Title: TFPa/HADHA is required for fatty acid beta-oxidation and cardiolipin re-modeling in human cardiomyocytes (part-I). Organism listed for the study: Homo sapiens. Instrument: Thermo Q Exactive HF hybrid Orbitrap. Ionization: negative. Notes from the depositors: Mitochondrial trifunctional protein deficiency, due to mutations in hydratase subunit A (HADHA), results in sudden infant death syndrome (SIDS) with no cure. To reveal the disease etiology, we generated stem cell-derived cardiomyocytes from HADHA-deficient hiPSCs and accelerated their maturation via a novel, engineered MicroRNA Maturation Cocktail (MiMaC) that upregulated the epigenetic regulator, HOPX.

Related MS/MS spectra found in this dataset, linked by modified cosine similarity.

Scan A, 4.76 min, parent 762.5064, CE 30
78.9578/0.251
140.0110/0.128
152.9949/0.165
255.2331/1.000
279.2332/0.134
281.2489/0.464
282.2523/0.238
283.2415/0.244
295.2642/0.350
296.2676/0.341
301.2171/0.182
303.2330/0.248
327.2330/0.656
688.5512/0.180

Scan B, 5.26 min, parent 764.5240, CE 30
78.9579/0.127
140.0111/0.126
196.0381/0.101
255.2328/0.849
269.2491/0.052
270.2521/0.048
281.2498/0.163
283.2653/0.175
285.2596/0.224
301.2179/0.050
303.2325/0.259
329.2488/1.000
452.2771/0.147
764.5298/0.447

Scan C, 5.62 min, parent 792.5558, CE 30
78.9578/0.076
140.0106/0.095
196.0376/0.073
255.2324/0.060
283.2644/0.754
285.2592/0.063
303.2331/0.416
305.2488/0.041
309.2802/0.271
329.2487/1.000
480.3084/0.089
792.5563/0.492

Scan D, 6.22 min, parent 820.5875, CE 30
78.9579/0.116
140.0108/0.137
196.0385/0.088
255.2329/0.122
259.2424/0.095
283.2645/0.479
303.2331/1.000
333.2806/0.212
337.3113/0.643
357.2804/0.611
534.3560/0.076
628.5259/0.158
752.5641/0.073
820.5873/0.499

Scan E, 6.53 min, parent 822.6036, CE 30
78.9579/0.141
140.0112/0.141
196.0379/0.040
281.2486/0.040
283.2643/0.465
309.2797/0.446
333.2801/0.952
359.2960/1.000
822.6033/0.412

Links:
D = C +C2H4 (28.0317)
E = C +C2H6 (30.0477)
C = B +C2H4 (28.0318)
B = A +H2 (2.0176)

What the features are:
D: PE 42:5, C47H84NO8P, [M-H]-; phosphatidylethanolamine by its class-specific fragments.
C: Fragments are those of a phosphatidylethanolamine. Mass fits PE 40:5, C45H80NO8P, as [M-H]-.
E: PE 42:4, C47H86NO8P, [M-H]-; phosphatidylethanolamine by its class-specific fragments.
B: PE 16:0_22:5, C43H76NO8P, [M-H]-; phosphatidylethanolamine by its class-specific fragments.
A: Fragments are those of a phosphatidylethanolamine. Mass fits PE 16:0_22:6, C43H74NO8P, as [M-H]-. Chain lengths come from the fragments; sn-positions and double-bond positions are open.
